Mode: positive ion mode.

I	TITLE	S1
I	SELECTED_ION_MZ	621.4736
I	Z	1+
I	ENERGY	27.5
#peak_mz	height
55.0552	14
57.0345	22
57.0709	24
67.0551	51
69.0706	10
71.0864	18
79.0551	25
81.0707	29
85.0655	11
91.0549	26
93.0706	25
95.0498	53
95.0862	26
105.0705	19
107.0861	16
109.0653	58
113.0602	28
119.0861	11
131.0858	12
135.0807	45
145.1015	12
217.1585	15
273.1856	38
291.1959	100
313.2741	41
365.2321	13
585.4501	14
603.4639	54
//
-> Ion formula C37H65O7+; adduct and structure open.
Annotated peaks: 55.0552 = C4H7+; 57.0345 = C3H5O+; 57.0709 = C4H9+; 67.0551 = C5H7+; 69.0706 = C5H9+; 71.0864 = C5H11+; 79.0551 = C6H7+; 81.0707 = C6H9+; 85.0655 = C5H9O+; 91.0549 = C7H7+; 93.0706 = C7H9+; 95.0498 = C6H7O+; 95.0862 = C7H11+; 105.0705 = C8H9+; 107.0861 = C8H11+; 109.0653 = C7H9O+; 113.0602 = C6H9O2+; 119.0861 = C9H11+; 131.0858 = C10H11+; 135.0807 = C9H11O+; 145.1015 = C11H13+; 217.1585 = C15H21O+; 273.1856 = C18H25O2+; 291.1959 = C18H27O3+; 313.2741 = C19H37O3+; 365.2321 = C21H33O5+; 603.4639 = C37H63O6+

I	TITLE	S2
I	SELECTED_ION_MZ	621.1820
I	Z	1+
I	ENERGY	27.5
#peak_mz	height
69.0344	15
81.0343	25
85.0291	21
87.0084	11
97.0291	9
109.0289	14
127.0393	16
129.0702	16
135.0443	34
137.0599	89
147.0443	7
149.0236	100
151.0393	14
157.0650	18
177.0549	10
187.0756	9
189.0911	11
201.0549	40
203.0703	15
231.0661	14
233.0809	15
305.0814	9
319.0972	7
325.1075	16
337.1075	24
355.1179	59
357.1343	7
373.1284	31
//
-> Ion C29H33O15+, likely [M+H]+ of C29H32O15; structure open.
Annotated peaks: 69.0344 = C4H5O+; 81.0343 = C5H5O+; 85.0291 = C4H5O2+; 87.0084 = C3H3O3+; 97.0291 = C5H5O2+; 109.0289 = C6H5O2+; 127.0393 = C6H7O3+; 129.0702 = C10H9+; 135.0443 = C8H7O2+; 137.0599 = C8H9O2+; 147.0443 = C9H7O2+; 149.0236 = C8H5O3+; 151.0393 = C8H7O3+; 157.0650 = C11H9O+; 177.0549 = C10H9O3+; 187.0756 = C12H11O2+; 189.0911 = C12H13O2+; 201.0549 = C12H9O3+; 203.0703 = C12H11O3+; 231.0661 = C13H11O4+; 233.0809 = C13H13O4+; 305.0814 = C19H13O4+; 319.0972 = C20H15O4+; 325.1075 = C19H17O5+; 337.1075 = C20H17O5+; 355.1179 = C20H19O6+; 357.1343 = C20H21O6+; 373.1284 = C20H21O7+

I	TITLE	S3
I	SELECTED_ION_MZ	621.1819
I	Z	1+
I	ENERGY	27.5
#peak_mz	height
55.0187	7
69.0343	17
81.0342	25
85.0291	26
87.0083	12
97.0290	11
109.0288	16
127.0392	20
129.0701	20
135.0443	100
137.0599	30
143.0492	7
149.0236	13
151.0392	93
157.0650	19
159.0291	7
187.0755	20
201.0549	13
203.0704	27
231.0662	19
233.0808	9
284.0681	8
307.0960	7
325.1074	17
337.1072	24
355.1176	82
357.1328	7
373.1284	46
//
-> Ion C29H33O15+, likely [M+H]+ of C29H32O15; structure open.
Annotated peaks: 55.0187 = C3H3O+; 69.0343 = C4H5O+; 81.0342 = C5H5O+; 85.0291 = C4H5O2+; 87.0083 = C3H3O3+; 97.0290 = C5H5O2+; 109.0288 = C6H5O2+; 127.0392 = C6H7O3+; 129.0701 = C10H9+; 135.0443 = C8H7O2+; 137.0599 = C8H9O2+; 143.0492 = C10H7O+; 149.0236 = C8H5O3+; 151.0392 = C8H7O3+; 157.0650 = C11H9O+; 159.0291 = C6H7O5+; 187.0755 = C12H11O2+; 201.0549 = C12H9O3+; 203.0704 = C12H11O3+; 231.0662 = C13H11O4+; 233.0808 = C13H13O4+; 325.1074 = C19H17O5+; 337.1072 = C20H17O5+; 355.1176 = C20H19O6+; 373.1284 = C20H21O7+

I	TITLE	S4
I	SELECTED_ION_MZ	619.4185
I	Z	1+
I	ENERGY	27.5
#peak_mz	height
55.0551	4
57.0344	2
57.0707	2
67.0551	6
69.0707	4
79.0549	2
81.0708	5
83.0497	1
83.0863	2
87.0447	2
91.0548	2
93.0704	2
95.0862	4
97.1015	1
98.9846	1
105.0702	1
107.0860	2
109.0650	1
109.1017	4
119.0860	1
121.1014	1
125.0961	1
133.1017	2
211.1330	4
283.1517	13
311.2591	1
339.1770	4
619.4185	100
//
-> Ion C34H60NaO8+, likely [M+Na]+ of C34H60O8; structure open.
Annotated peaks: 55.0551 = C4H7+; 57.0344 = C3H5O+; 57.0707 = C4H9+; 67.0551 = C5H7+; 69.0707 = C5H9+; 79.0549 = C6H7+; 81.0708 = C6H9+; 83.0497 = C5H7O+; 83.0863 = C6H11+; 87.0447 = C4H7O2+; 91.0548 = C7H7+; 93.0704 = C7H9+; 95.0862 = C7H11+; 97.1015 = C7H13+; 105.0702 = C8H9+; 107.0860 = C8H11+; 109.0650 = C7H9O+; 109.1017 = C8H13+; 119.0860 = C9H11+; 121.1014 = C9H13+; 125.0961 = C8H13O+; 133.1017 = C10H13+; 211.1330 = C12H19O3+; 283.1517 = C13H24NaO5+; 311.2591 = C19H35O3+; 619.4185 = C34H60NaO8+ (precursor)

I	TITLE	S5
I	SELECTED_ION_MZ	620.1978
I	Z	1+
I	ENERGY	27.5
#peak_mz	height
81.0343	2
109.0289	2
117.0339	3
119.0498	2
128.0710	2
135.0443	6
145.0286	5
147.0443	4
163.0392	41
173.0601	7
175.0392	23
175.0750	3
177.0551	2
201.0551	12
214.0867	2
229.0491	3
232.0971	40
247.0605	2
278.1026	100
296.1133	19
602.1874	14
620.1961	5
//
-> Ion formula C29H34NO14+; adduct and structure open.
Annotated peaks: 135.0443 = C8H7O2+; 145.0286 = C9H5O2+; 147.0443 = C9H7O2+; 163.0392 = C9H7O3+; 173.0601 = C11H9O2+; 175.0392 = C10H7O3+; 201.0551 = C12H9O3+; 232.0971 = C13H14NO3+; 278.1026 = C14H16NO5+; 296.1133 = C14H18NO6+; 602.1874 = C29H32NO13+; 620.1961 = C29H34NO14+ (precursor)

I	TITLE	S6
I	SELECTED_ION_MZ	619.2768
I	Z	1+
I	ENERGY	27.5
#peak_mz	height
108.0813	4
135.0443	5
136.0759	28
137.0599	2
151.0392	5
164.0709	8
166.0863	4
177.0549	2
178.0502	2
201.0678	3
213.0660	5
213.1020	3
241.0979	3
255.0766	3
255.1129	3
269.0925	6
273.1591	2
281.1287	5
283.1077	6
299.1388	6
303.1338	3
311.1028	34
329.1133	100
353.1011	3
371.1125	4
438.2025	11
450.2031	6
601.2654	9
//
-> Ion C33H39N4O8+, likely [M+H]+ of C33H38N4O8; structure open. Likely class: Tetrapyrroles and derivatives.
Annotated peaks: 108.0813 = C7H10N+; 135.0443 = C8H7O2+; 136.0759 = C8H10NO+; 151.0392 = C8H7O3+; 164.0709 = C9H10NO2+; 213.0660 = C12H9N2O2+; 269.0925 = C15H13N2O3+; 281.1287 = C17H17N2O2+; 283.1077 = C16H15N2O3+; 299.1388 = C17H19N2O3+; 311.1028 = C17H15N2O4+; 329.1133 = C17H17N2O5+; 438.2025 = C24H28N3O5+; 450.2031 = C25H28N3O5+; 601.2654 = C33H37N4O7+

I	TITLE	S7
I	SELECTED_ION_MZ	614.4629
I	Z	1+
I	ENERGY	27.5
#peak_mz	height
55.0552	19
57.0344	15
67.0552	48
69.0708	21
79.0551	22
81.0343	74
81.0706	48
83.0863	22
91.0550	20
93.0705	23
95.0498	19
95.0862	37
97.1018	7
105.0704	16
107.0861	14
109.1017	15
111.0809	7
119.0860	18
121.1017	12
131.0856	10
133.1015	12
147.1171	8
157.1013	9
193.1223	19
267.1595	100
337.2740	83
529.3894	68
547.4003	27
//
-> Ion C34H64NO8+, likely [M+NH4]+ of C34H60O8; structure open.
Annotated peaks: 55.0552 = C4H7+; 57.0344 = C3H5O+; 67.0552 = C5H7+; 69.0708 = C5H9+; 79.0551 = C6H7+; 81.0343 = C5H5O+; 81.0706 = C6H9+; 83.0863 = C6H11+; 91.0550 = C7H7+; 93.0705 = C7H9+; 95.0498 = C6H7O+; 95.0862 = C7H11+; 97.1018 = C7H13+; 105.0704 = C8H9+; 107.0861 = C8H11+; 109.1017 = C8H13+; 111.0809 = C7H11O+; 119.0860 = C9H11+; 121.1017 = C9H13+; 131.0856 = C10H11+; 133.1015 = C10H13+; 147.1171 = C11H15+; 157.1013 = C12H13+; 193.1223 = C12H17O2+; 267.1595 = C15H23O4+; 337.2740 = C21H37O3+; 529.3894 = C33H53O5+; 547.4003 = C33H55O6+

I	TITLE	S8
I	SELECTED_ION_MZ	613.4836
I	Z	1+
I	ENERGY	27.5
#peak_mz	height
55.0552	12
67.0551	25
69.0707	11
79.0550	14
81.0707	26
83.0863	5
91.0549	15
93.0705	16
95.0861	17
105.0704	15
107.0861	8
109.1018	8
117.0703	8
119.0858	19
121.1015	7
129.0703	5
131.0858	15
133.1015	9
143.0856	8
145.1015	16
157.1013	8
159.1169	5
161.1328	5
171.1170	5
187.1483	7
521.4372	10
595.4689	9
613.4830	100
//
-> Ion C39H65O5+, likely [M+H]+ of C39H64O5; structure open. Likely class: Glycerolipids.
Annotated peaks: 55.0552 = C4H7+; 67.0551 = C5H7+; 69.0707 = C5H9+; 79.0550 = C6H7+; 81.0707 = C6H9+; 83.0863 = C6H11+; 91.0549 = C7H7+; 93.0705 = C7H9+; 95.0861 = C7H11+; 105.0704 = C8H9+; 107.0861 = C8H11+; 109.1018 = C8H13+; 117.0703 = C9H9+; 119.0858 = C9H11+; 121.1015 = C9H13+; 129.0703 = C10H9+; 131.0858 = C10H11+; 133.1015 = C10H13+; 143.0856 = C11H11+; 145.1015 = C11H13+; 157.1013 = C12H13+; 159.1169 = C12H15+; 161.1328 = C12H17+; 171.1170 = C13H15+; 187.1483 = C14H19+; 521.4372 = C36H57O2+; 613.4830 = C39H65O5+ (precursor)

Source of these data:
Species named by the depositors: Zanthoxylum armatum
Acquired on: Q Exactive
Dataset: Reference metabolome of Zanthoxylum armatum, several tissues, redundant spectra removed
